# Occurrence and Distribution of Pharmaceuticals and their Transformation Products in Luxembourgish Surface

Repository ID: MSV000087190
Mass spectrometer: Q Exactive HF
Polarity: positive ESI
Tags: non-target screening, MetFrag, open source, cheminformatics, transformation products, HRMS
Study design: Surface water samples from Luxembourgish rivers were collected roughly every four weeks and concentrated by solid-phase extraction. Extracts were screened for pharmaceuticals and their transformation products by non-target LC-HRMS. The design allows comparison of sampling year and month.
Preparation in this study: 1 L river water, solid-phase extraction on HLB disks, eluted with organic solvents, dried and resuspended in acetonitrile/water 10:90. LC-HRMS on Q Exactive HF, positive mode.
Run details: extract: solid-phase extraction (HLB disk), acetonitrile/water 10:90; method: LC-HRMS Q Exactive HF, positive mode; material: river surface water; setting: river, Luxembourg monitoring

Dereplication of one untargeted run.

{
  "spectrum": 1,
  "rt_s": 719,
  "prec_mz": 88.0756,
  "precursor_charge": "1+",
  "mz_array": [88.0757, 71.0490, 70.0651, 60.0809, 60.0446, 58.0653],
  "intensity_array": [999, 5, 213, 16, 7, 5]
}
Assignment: Composition C4H10NO+; not identified further. Confidence 1.00.
Annotated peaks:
- 88.0757 C4H10NO+ precursor
- 70.0651 C4H8N+ (loss of H2O)
- 60.0809 C3H10N+ (loss of CO)

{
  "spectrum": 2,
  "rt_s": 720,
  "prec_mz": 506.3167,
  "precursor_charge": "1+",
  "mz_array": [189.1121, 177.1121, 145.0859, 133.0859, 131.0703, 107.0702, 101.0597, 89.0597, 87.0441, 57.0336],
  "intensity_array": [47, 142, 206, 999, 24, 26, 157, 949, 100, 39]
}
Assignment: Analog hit: undecaethylene glycol | OCCOCCOCCOCCOCCOCCOCCOCCOCCOCCOCCO | [M+NH4]+ | delta -14.0157 | -CH2. (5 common, 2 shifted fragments) Formula C21H44O12, [M+NH4]+. Probably one CH2 fewer (demethylated form or lower homolog); the site is not known. The formula is firmer than the structure.
Annotated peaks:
- 177.1121 C8H17O4+
- 133.0859 C6H13O3+
- 131.0703 C6H11O3+
- 89.0597 C4H9O2+
- 87.0441 C4H7O2+

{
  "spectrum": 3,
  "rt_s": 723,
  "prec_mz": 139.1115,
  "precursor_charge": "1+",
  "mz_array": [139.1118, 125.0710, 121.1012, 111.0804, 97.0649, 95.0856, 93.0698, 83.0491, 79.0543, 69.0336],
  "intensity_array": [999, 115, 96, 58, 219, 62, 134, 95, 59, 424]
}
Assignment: Formula C9H14O, ion [M+H]+. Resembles Isophorone (CC1=CC(=O)CC(C)(C)C1) but not peak for peak; possibly an isomer. Class: Organooxygen compounds.
Annotated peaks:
- 139.1118 C9H15O+ precursor
- 121.1012 C9H13+ (loss of H2O)
- 111.0804 C7H11O+ (loss of C2H4)
- 97.0649 C6H9O+ (loss of C3H6)
- 95.0856 C7H11+ (loss of C2H4O)
- 93.0698 C7H9+ (loss of C2H6O)
- 83.0491 C5H7O+ (loss of C4H8)
- 79.0543 C6H7+ (loss of C3H8O)
- 69.0336 C4H5O+ (loss of C5H10)

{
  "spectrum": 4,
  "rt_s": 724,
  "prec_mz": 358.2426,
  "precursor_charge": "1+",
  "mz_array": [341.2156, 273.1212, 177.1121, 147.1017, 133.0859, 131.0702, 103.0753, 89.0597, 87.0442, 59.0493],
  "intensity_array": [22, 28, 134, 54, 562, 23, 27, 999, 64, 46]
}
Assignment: C15H36NO8+; most likely C15H32O8 as [M+NH4]+. No structure assigned. Class: Organooxygen compounds. Confidence 1.00.
Annotated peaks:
- 177.1121 C8H17O4+ (loss of C7H19NO4)
- 147.1017 C7H15O3+
- 133.0859 C6H13O3+
- 89.0597 C4H9O2+
- 87.0442 C4H7O2+
- 59.0493 C3H7O+
Possible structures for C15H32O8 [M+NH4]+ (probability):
- COCCOCCOCCOCCOCCOCCOCCO: 30%
- OCCCOCCOCCOCCOCCOCCOCCO: 19%
- CC(O)COCCOCCOCCOCCOCCOCCO: 17%
- CC(CO)OCCOCCOCCOCCOCCOCCO (in silico): 3%
- other: 31%

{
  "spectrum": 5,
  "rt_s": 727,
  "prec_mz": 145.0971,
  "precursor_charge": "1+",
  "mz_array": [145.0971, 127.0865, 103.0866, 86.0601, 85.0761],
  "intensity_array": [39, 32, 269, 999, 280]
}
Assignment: Composition C6H13N2O2+; not identified further. Class: Carboxylic acids and derivatives. Possibly formed in the source. Confidence 1.00.
Annotated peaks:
- 145.0971 C6H13N2O2+ precursor
- 103.0866 C4H11N2O+ (loss of C2H2O)
- 86.0601 C4H8NO+ (loss of C2H5NO)
- 85.0761 C4H9N2+ (loss of C2H4O2)

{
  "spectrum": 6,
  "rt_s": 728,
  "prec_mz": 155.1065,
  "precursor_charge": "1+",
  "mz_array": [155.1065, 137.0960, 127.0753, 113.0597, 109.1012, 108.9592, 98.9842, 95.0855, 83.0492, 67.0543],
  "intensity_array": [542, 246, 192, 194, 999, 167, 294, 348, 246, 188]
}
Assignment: Composition C9H15O2+; not identified further. Confidence 1.00.
Annotated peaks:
- 155.1065 C9H15O2+ precursor
- 137.0960 C9H13O+ (loss of H2O)
- 127.0753 C7H11O2+ (loss of C2H4)
- 113.0597 C6H9O2+ (loss of C3H6)
- 109.1012 C8H13+ (loss of CH2O2)
- 95.0855 C7H11+ (loss of C2H4O2)
- 83.0492 C5H7O+ (loss of C4H8O)
- 67.0543 C5H7+ (loss of C4H8O2)

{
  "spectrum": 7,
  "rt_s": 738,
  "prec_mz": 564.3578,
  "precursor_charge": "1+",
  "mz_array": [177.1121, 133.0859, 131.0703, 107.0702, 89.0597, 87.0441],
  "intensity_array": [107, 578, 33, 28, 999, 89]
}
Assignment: Formula C24H50O13, ion [M+NH4]+. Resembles dodecaethylene glycol (OCCOCCOCCOCCOCCOCCOCCOCCOCCOCCOCCOCCO) but not peak for peak; possibly an isomer. (Organic oxygen compounds / Organooxygen compounds).
Annotated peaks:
- 177.1121 C8H17O4+
- 133.0859 C6H13O3+
- 131.0703 C6H11O3+
- 89.0597 C4H9O2+
- 87.0441 C4H7O2+

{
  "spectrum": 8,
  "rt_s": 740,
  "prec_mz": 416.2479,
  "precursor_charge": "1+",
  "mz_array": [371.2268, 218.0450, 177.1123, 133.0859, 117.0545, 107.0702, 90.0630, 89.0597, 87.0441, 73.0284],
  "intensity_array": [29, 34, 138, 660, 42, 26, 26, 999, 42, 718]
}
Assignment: C17H38NO10+; most likely C17H34O10 as [M+NH4]+. No structure assigned. Class: Carboxylic acids and derivatives. Confidence 0.90.
Annotated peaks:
- 177.1123 C8H17O4+
- 133.0859 C6H13O3+
- 117.0545 C5H9O3+
- 89.0597 C4H9O2+
- 87.0441 C4H7O2+
- 73.0284 C3H5O2+
Possible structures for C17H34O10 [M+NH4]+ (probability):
- O=COCCOCCOCCOCCOCCOCCOCCOCCO (in silico): 21%
- other: 79%

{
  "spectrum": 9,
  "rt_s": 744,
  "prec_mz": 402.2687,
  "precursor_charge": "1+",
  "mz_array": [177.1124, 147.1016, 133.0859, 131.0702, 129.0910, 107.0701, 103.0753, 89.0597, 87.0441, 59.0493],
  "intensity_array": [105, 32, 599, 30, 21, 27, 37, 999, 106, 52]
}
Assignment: C17H40NO9+; most likely C17H36O9 as [M+NH4]+. No structure assigned. Class: Organooxygen compounds. Confidence 0.99.
Annotated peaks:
- 177.1124 C8H17O4+
- 133.0859 C6H13O3+
- 89.0597 C4H9O2+
- 87.0441 C4H7O2+
- 59.0493 C3H7O+
Possible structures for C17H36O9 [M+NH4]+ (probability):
- COCCOCCOCCOCCOCCOCCOCCOCCO: 23%
- OCCOCCOCCOCCCOCCOCCOCCOCCO (in silico): 6%
- OCCOCCOCCCOCCOCCOCCOCCOCCO (in silico): 3%
- other: 68%

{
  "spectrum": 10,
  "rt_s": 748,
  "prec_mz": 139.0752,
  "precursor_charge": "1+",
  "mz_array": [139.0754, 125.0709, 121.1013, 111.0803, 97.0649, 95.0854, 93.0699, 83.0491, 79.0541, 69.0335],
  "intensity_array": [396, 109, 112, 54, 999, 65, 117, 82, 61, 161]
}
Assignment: Composition C8H11O2+; not identified further. Confidence 1.00.
Annotated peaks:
- 139.0754 C8H11O2+ precursor
- 111.0803 C7H11O+ (loss of CO)
- 97.0649 C6H9O+ (loss of C2H2O)
- 95.0854 C7H11+ (loss of CO2)
- 93.0699 C7H9+ (loss of CH2O2)
- 83.0491 C5H7O+ (loss of C3H4O)
- 79.0541 C6H7+ (loss of C2H4O2)
- 69.0335 C4H5O+ (loss of C4H6O)
Possible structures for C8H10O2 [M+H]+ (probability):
- 2-Acetyl-3,5-dimethylfuran, CC(=O)c1oc(C)cc1C: 5%
- 3-Acetyl-2,5-dimethylfuran, CC(=O)c1cc(C)oc1C: 5%
- 1-(4,5-dimethylfuran-2-yl)ethanone, CC(=O)c1cc(C)c(C)o1: 4%
- [(E)-hex-2-en-4-ynyl] acetate, CC#CC=CCOC(C)=O: 3%
- other: 83%

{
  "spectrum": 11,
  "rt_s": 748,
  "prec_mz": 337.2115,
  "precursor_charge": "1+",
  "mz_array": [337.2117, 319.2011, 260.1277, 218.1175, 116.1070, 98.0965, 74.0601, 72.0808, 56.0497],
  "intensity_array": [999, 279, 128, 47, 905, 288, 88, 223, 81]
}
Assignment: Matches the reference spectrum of Acebutolol. Formula C18H28N2O4, ion [M+H]+, structure CCCC(=O)Nc1ccc(OCC(O)CNC(C)C)c(C(C)=O)c1. Class: Organic oxygen compounds / Organooxygen compounds.
Annotated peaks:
- 337.2117 C18H29N2O4+ precursor
- 319.2011 C18H27N2O3+ (loss of H2O)
- 260.1277 C15H18NO3+ (loss of C3H11NO)
- 218.1175 C13H16NO2+ (loss of C5H13NO2)
- 116.1070 C6H14NO+ (piece *CC(O)CNC(C)C)
- 98.0965 C6H12N+
- 74.0601 C3H8NO+
- 72.0808 C4H10N+ (piece *CNC(C)C)
- 56.0497 C3H6N+

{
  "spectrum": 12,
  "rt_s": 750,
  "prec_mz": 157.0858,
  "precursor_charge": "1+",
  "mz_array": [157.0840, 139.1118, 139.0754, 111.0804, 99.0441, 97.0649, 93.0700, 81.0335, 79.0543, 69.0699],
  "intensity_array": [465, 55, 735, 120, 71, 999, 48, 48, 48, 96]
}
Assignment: Composition C8H13O3+; not identified further. Confidence 0.98.
Annotated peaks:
- 139.0754 C8H11O2+ (loss of H2O)
- 111.0804 C7H11O+ (loss of CH2O2)
- 99.0441 C5H7O2+ (loss of C3H6O)
- 97.0649 C6H9O+ (loss of C2H4O2)
- 93.0700 C7H9+ (loss of CH2O2 + H2O)
- 81.0335 C5H5O+ (loss of C3H8O2)
- 79.0543 C6H7+ (loss of C2H6O3)
- 69.0699 C5H9+ (loss of C3H4O3)

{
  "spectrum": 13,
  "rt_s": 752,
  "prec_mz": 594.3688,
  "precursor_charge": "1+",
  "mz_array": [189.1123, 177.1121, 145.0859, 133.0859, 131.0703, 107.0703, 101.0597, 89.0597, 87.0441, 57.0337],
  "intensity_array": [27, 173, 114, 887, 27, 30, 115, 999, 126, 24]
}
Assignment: C25H56NO14+; most likely C25H52O14 as [M+NH4]+. No structure assigned. Class: Glycerolipids. Confidence 0.97.
Annotated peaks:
- 177.1121 C8H17O4+
- 145.0859 C7H13O3+
- 133.0859 C6H13O3+
- 101.0597 C5H9O2+
- 89.0597 C4H9O2+
- 87.0441 C4H7O2+
Possible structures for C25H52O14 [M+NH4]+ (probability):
- OCCOCCOCCOCCOCCOCCOCC(O)COCCOCCOCCOCCOCCO (in silico): 7%
- OCCOCCOCCOCCOCCOCCOCCOCCOCCOCCOCCOCC(O)CO (in silico): 5%
- COC(O)COCCOCCOCCOCCOCCOCCOCCOCCOCCOCCOCCO: 4%
- OCCOCCOCCOCCOCCOCCOCCOCC(O)COCCOCCOCCOCCO (in silico): 3%
- other: 81%

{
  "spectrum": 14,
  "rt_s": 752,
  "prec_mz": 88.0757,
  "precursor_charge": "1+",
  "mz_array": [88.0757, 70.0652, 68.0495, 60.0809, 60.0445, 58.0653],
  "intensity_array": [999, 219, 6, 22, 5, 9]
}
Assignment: Composition C4H10NO+; not identified further. Confidence 0.91.
Annotated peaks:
- 88.0757 C4H10NO+ precursor
- 70.0652 C4H8N+ (loss of H2O)
- 60.0809 C3H10N+ (loss of CO)
- 58.0653 C3H8N+ (loss of CH2O)

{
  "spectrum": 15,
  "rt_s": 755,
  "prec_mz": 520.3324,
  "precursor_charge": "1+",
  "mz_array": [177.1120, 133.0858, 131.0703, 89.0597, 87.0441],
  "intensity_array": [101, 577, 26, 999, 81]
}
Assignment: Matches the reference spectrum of undecaethylene glycol. Formula C22H46O12, ion [M+NH4]+, structure OCCOCCOCCOCCOCCOCCOCCOCCOCCOCCOCCO. Compound class: Organic oxygen compounds > Organooxygen compounds.
Annotated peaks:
- 177.1120 C8H17O4+ (piece *CCOCCOCCOCCO)
- 133.0858 C6H13O3+ (piece *CCOCCOCCO)
- 131.0703 C6H11O3+
- 89.0597 C4H9O2+ (piece *CCOCCO)
- 87.0441 C4H7O2+

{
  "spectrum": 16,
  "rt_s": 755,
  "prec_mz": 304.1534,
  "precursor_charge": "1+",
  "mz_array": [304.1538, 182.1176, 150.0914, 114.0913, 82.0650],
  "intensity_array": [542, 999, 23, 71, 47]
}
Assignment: Level 2: Cocaine | C17H21NO4 | [M+H]+ | COC(=O)C1C(OC(=O)c2ccccc2)CC2CCC1N2C Isomers are not excluded. Class: Benzenoids / Benzene and substituted derivatives.
Annotated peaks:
- 304.1538 C17H22NO4+ precursor
- 182.1176 C10H16NO2+ (piece *C1CC2CCC(C1C(=O)OC)N2C)
- 150.0914 C9H12NO+ (loss of C8H10O3)
- 82.0650 C5H8N+

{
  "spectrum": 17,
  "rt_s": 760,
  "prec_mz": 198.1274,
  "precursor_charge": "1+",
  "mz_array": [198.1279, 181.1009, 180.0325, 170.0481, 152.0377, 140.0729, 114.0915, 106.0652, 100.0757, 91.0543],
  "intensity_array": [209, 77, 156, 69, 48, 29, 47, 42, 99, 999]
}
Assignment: Composition C14H16N+; not identified further. Class: Benzene and substituted derivatives. Confidence 1.00.
Annotated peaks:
- 198.1279 C14H16N+ precursor
- 181.1009 C14H13+ (loss of NH3)
- 106.0652 C7H8N+ (loss of C7H8)
- 91.0543 C7H7+ (loss of C7H9N)

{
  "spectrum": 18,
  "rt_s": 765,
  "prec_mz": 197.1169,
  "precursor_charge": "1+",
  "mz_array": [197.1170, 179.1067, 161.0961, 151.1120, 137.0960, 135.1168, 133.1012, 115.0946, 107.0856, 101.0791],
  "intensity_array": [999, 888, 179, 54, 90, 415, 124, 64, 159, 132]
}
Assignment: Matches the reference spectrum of Loliolide. Formula C11H16O3, ion [M+H]+, structure C1(O)CC(C)(C)C2=CC(=O)OC2(C)C1. Class: Organoheterocyclic compounds / Benzofurans.
Annotated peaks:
- 197.1170 C11H17O3+ precursor
- 179.1067 C11H15O2+ (loss of H2O)
- 161.0961 C11H13O+ (loss of 2 H2O)
- 151.1120 C10H15O+ (loss of CH2O2)
- 137.0960 C9H13O+ (loss of C2H4O2)
- 135.1168 C10H15+ (loss of CH2O3)
- 133.1012 C10H13+ (loss of CH2O2 + H2O)
- 107.0856 C8H11+ (loss of C3H6O3)

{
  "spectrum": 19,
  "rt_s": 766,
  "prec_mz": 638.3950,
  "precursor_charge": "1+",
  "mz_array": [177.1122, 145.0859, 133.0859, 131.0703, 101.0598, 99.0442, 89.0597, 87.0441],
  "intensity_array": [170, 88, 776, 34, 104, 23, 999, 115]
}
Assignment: C27H60NO15+; most likely C27H56O15 as [M+NH4]+. No structure assigned. Class: Glycerolipids. Confidence 0.96.
Annotated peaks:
- 177.1122 C8H17O4+
- 145.0859 C7H13O3+
- 133.0859 C6H13O3+
- 101.0598 C5H9O2+
- 89.0597 C4H9O2+
- 87.0441 C4H7O2+
Possible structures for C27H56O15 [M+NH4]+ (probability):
- OCCOCCOCCOCCOCCOCCOCCOCCOCCOCCOCCOCOCCOCCO: 11%
- OCCOCCOCCOCCOCCOCCOCC(O)COCCOCCOCCOCCOCCOCCO (in silico): 10%
- other: 79%

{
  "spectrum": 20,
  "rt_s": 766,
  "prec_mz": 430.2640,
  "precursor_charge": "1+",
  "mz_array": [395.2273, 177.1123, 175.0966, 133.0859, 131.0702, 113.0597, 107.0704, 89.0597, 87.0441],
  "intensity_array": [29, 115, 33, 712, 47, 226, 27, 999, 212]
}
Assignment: C18H40NO10+; most likely C18H36O10 as [M+NH4]+. No structure assigned. Confidence 0.97.
Annotated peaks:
- 177.1123 C8H17O4+
- 133.0859 C6H13O3+
- 131.0702 C6H11O3+
- 113.0597 C6H9O2+
- 89.0597 C4H9O2+
- 87.0441 C4H7O2+
Possible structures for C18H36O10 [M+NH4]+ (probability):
- O=C(O)CCCOCCOCCOCCOCCOCCOCCOCCO (in silico): 8%
- COC(=O)CCOCCOCCOCCOCCOCCOCCOCCO: 8%
- O=CCOCCOCCOCCOCCOCCOCCOCCOCCO (in silico): 4%
- other: 80%

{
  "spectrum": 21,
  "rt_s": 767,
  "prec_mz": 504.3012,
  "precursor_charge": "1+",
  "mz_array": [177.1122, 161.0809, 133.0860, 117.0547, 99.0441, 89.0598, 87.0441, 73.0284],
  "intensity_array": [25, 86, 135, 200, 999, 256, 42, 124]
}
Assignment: C21H46NO12+; most likely C21H42O12 as [M+NH4]+. No structure assigned. Class: Carboxylic acids and derivatives. Confidence 0.94.
Annotated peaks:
- 161.0809 C7H13O4+
- 133.0860 C6H13O3+
- 117.0547 C5H9O3+
- 99.0441 C5H7O2+
- 89.0598 C4H9O2+
- 87.0441 C4H7O2+
- 73.0284 C3H5O2+
Possible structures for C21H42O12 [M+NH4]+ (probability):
- O=C(O)CCOCCOCCOCCOCCOCCOCCOCCOCCOCCO: 26%
- O=C(CCOCCOCCOCCOCCOCCOCCOCCOCCO)OCCO (in silico): 7%
- other: 67%

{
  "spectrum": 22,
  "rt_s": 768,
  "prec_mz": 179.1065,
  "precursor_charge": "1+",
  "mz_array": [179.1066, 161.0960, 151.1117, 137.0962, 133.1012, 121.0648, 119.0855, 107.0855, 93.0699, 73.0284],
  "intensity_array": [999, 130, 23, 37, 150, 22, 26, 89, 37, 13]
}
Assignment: Composition C11H15O2+; not identified further. Confidence 1.00.
Annotated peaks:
- 179.1066 C11H15O2+ precursor
- 161.0960 C11H13O+ (loss of H2O)
- 151.1117 C10H15O+ (loss of CO)
- 137.0962 C9H13O+ (loss of C2H2O)
- 133.1012 C10H13+ (loss of CH2O2)
- 121.0648 C8H9O+ (loss of C3H6O)
- 119.0855 C9H11+ (loss of C2H4O2)
- 107.0855 C8H11+ (loss of C3H4O2)
- 93.0699 C7H9+ (loss of C4H6O2)
- 73.0284 C3H5O2+ (loss of C8H10)

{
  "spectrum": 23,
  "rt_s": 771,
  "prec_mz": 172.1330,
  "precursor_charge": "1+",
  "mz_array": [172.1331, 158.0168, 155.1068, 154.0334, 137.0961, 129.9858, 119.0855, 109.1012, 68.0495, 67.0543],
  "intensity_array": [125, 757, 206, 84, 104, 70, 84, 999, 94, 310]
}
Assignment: Composition C9H18NO2+; not identified further. Confidence 1.00.
Annotated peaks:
- 172.1331 C9H18NO2+ precursor
- 155.1068 C9H15O2+ (loss of NH3)
- 137.0961 C9H13O+ (loss of H2O + NH3)
- 119.0855 C9H11+ (loss of 2 H2O + NH3)
- 109.1012 C8H13+ (loss of CH5NO2)
- 68.0495 C4H6N+ (loss of C5H12O2)
- 67.0543 C5H7+ (loss of C4H11NO2)

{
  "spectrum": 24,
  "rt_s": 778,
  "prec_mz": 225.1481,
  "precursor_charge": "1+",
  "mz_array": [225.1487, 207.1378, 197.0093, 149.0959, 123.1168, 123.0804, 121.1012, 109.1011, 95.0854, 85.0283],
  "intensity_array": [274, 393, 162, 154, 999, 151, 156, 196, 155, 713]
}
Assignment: Composition C13H21O3+; not identified further. Confidence 1.00.
Annotated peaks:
- 225.1487 C13H21O3+ precursor
- 207.1378 C13H19O2+ (loss of H2O)
- 149.0959 C10H13O+ (loss of C3H8O2)
- 123.1168 C9H15+ (loss of C4H6O3)
- 123.0804 C8H11O+ (loss of C5H10O2)
- 121.1012 C9H13+ (loss of C4H8O3)
- 109.1011 C8H13+ (loss of C5H8O3)
- 95.0854 C7H11+ (loss of C6H10O3)
- 85.0283 C4H5O2+ (loss of C9H16O)

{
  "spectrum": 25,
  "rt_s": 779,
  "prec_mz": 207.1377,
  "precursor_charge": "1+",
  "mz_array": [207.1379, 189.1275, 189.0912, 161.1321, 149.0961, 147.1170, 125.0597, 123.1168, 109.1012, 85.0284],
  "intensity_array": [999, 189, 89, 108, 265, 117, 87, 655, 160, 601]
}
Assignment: Composition C13H19O2+; not identified further. Confidence 0.99.
Annotated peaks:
- 207.1379 C13H19O2+ precursor
- 189.1275 C13H17O+ (loss of H2O)
- 161.1321 C12H17+ (loss of CH2O2)
- 149.0961 C10H13O+ (loss of C3H6O)
- 147.1170 C11H15+ (loss of C2H4O2)
- 125.0597 C7H9O2+ (loss of C6H10)
- 123.1168 C9H15+ (loss of C4H4O2)
- 109.1012 C8H13+ (loss of C5H6O2)
- 85.0284 C4H5O2+ (loss of C9H14)

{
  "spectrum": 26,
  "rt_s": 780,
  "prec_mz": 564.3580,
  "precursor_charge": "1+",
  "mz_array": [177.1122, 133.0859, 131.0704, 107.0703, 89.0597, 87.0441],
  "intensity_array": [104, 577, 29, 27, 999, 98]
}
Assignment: Formula C24H50O13, ion [M+NH4]+. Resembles dodecaethylene glycol (C(COCCOCCOCCOCCOCCOCCOCCO)OCCOCCOCCOCCO) but not peak for peak; possibly an isomer. Belongs to Organic oxygen compounds > Organooxygen compounds.
Annotated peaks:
- 177.1122 C8H17O4+
- 133.0859 C6H13O3+
- 131.0704 C6H11O3+
- 89.0597 C4H9O2+
- 87.0441 C4H7O2+

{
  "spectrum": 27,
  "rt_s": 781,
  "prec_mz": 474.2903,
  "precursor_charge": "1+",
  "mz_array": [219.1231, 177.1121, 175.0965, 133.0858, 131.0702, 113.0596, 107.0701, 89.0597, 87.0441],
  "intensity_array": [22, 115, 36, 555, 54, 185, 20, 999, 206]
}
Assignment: C20H44NO11+; most likely C20H40O11 as [M+NH4]+. No structure assigned. Confidence 0.90.
Annotated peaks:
- 177.1121 C8H17O4+
- 133.0858 C6H13O3+
- 131.0702 C6H11O3+
- 113.0596 C6H9O2+
- 89.0597 C4H9O2+
- 87.0441 C4H7O2+
Possible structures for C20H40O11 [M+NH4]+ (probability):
- O=C(O)CCCOCCOCCOCCOCCOCCOCCOCCOCCO (in silico): 7%
- COC(=O)CCOCCOCCOCCOCCOCCOCCOCCOCCO: 6%
- other: 87%

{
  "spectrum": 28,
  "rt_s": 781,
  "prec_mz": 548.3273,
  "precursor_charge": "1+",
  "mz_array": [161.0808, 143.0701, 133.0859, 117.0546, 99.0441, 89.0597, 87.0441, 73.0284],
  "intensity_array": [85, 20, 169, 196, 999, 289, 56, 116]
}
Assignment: C23H50NO13+; most likely C23H46O13 as [M+NH4]+. No structure assigned. Confidence 0.96.
Annotated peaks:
- 161.0808 C7H13O4+
- 133.0859 C6H13O3+
- 117.0546 C5H9O3+
- 99.0441 C5H7O2+
- 89.0597 C4H9O2+
- 87.0441 C4H7O2+
- 73.0284 C3H5O2+
Possible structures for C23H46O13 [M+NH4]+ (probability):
- O=C(O)CCOCCOCCOCCOCCOCCOCCOCCOCCOCCOCCO: 13%
- O=C(CCOCCOCCOCCOCCOCCOCCOCCOCCOCCO)OCCO (in silico): 8%
- other: 79%

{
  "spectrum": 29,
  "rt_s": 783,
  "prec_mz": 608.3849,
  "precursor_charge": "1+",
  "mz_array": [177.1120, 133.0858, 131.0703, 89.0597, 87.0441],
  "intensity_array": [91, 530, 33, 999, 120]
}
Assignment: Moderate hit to HO-PEG13-OH, OCCOCCOCCOCCOCCOCCOCCOCCOCCOCCOCCOCCOCCO; C26H54O14 as [M+NH4]+. The formula is firmer than the structure.
Annotated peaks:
- 177.1120 C8H17O4+
- 133.0858 C6H13O3+
- 89.0597 C4H9O2+
- 87.0441 C4H7O2+

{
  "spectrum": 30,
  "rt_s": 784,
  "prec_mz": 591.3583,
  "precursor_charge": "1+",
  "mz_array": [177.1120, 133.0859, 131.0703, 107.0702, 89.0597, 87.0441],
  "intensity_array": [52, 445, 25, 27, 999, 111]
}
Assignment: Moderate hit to HO-PEG13-OH, OCCOCCOCCOCCOCCOCCOCCOCCOCCOCCOCCOCCOCCO; C26H54O14 as [M+H]+. The formula is firmer than the structure.
Annotated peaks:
- 177.1120 C8H17O4+
- 133.0859 C6H13O3+
- 131.0703 C6H11O3+
- 89.0597 C4H9O2+
- 87.0441 C4H7O2+

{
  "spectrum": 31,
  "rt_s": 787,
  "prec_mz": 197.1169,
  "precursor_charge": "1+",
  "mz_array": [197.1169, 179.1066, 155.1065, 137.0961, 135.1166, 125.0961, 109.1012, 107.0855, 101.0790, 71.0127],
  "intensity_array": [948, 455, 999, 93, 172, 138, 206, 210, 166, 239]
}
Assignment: Composition C11H17O3+; not identified further. Confidence 1.00.
Annotated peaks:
- 197.1169 C11H17O3+ precursor
- 179.1066 C11H15O2+ (loss of H2O)
- 155.1065 C9H15O2+ (loss of C2H2O)
- 137.0961 C9H13O+ (loss of C2H4O2)
- 135.1166 C10H15+ (loss of CH2O3)
- 125.0961 C8H13O+ (loss of C3H4O2)
- 109.1012 C8H13+ (loss of C3H4O3)
- 107.0855 C8H11+ (loss of C3H6O3)
- 71.0127 C3H3O2+ (loss of C8H14O)

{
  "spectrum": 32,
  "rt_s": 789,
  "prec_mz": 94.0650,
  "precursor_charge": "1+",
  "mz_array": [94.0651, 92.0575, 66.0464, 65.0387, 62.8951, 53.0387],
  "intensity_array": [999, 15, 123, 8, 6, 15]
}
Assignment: Composition C6H8N+; not identified further. Class: Benzene and substituted derivatives. Confidence 1.00.
Annotated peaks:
- 94.0651 C6H8N+ precursor
- 65.0387 C5H5+ (loss of CH3N)
- 53.0387 C4H5+ (loss of C2H3N)

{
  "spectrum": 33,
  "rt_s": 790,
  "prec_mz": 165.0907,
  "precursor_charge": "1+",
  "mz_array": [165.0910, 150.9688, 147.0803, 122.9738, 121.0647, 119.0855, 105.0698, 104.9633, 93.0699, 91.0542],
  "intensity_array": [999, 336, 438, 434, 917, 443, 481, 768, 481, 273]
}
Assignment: Composition C10H13O2+; not identified further. Possibly formed in the source. Confidence 1.00.
Annotated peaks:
- 165.0910 C10H13O2+ precursor
- 147.0803 C10H11O+ (loss of H2O)
- 121.0647 C8H9O+ (loss of C2H4O)
- 119.0855 C9H11+ (loss of CH2O2)
- 105.0698 C8H9+ (loss of C2H4O2)
- 93.0699 C7H9+ (loss of C3H4O2)
- 91.0542 C7H7+ (loss of C3H6O2)

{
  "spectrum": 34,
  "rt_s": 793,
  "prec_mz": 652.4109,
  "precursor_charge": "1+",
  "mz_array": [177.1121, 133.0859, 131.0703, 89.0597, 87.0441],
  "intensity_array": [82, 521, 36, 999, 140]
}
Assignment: Level 3: C28H58O15 | [M+NH4]+ | HO-PEG14-OH or isomer | OCCOCCOCCOCCOCCOCCOCCOCCOCCOCCOCCOCCOCCOCCO.
Annotated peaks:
- 177.1121 C8H17O4+
- 133.0859 C6H13O3+
- 131.0703 C6H11O3+
- 89.0597 C4H9O2+
- 87.0441 C4H7O2+

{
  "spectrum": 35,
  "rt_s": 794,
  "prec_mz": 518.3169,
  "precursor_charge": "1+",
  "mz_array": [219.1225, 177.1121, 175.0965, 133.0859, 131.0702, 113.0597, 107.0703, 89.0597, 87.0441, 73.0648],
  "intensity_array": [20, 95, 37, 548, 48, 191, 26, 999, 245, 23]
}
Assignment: C22H48NO12+; most likely C22H44O12 as [M+NH4]+. No structure assigned. Confidence 0.96.
Annotated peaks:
- 177.1121 C8H17O4+
- 133.0859 C6H13O3+
- 131.0702 C6H11O3+
- 113.0597 C6H9O2+
- 89.0597 C4H9O2+
- 87.0441 C4H7O2+
Possible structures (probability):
- COC(=O)CCOCCOCCOCCOCCOCCOCCOCCOCCOCCO as [M+NH4]+: 10%
- OCCOCCOCCOCCOCCOC=COCCOCCOCCOCCOCCO as [M+NH4]+ (in silico): 7%
- NOCCOCCOCCOCCOCCOCCOCCOCCOCCOCCOCCO as [M+H]+: 3%
- other: 80%

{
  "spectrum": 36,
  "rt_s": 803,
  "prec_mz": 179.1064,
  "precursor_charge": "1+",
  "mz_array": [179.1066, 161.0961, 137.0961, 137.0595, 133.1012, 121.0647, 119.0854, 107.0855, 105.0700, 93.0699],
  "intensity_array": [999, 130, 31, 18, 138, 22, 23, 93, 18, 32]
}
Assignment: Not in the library, but it fragments like Loliolide (CC1(C)CC(O)CC2(C)OC(=O)C=C12) offset by -18.0106 = -H2O. 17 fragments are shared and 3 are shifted. Ion formula C11H15O2+. Reads as water lost: an anhydro form, or an in-source dehydration ion of the same compound. The link is tentative.
Annotated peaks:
- 179.1066 C11H15O2+ precursor
- 161.0961 C11H13O+ (loss of H2O)
- 137.0961 C9H13O+ (loss of C2H2O)
- 137.0595 C8H9O2+ (loss of C3H6)
- 133.1012 C10H13+ (loss of CH2O2)
- 121.0647 C8H9O+ (loss of C3H6O)
- 119.0854 C9H11+ (loss of C2H4O2)
- 107.0855 C8H11+ (loss of C3H4O2)
- 105.0700 C8H9+ (loss of C3H6O2)
- 93.0699 C7H9+ (loss of C4H6O2)

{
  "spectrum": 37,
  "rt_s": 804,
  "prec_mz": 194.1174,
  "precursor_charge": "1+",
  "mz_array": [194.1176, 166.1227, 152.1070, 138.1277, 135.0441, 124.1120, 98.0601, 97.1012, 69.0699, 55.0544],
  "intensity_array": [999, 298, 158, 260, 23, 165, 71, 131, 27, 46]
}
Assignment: Composition C11H16NO2+; not identified further. Confidence 0.92.
Annotated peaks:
- 194.1176 C11H16NO2+ precursor
- 166.1227 C10H16NO+ (loss of CO)
- 152.1070 C9H14NO+ (loss of C2H2O)
- 138.1277 C9H16N+ (loss of C2O2)
- 135.0441 C8H7O2+ (loss of C3H9N)
- 124.1120 C8H14N+ (loss of C3H2O2)
- 98.0601 C5H8NO+ (loss of C6H8O)
- 97.1012 C7H13+ (loss of C4H3NO2)
- 69.0699 C5H9+ (loss of C6H7NO2)
- 55.0544 C4H7+ (loss of C7H9NO2)

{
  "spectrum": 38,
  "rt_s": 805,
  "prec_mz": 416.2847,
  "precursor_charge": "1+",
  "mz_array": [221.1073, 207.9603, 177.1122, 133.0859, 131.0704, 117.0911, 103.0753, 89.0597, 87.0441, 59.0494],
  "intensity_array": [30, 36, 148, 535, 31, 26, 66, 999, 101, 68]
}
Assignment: C18H42NO9+; most likely C18H38O9 as [M+NH4]+. No structure assigned. Class: Organooxygen compounds. Confidence 0.98.
Annotated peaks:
- 177.1122 C8H17O4+
- 133.0859 C6H13O3+
- 103.0753 C5H11O2+
- 89.0597 C4H9O2+
- 87.0441 C4H7O2+
- 59.0494 C3H7O+
Possible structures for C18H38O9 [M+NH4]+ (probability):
- CC(O)COC(C)COCCOCCOCCOCCOCCOCCO (in silico): 13%
- COCCOCCOCCOCCOCCOCCOCCOCCCO: 5%
- COCCOCCOCCOCCOCCOCCOCCOCCOC: 5%
- CC(CO)OCC(C)OCCOCCOCCOCCOCCOCCO (in silico): 3%
- other: 74%
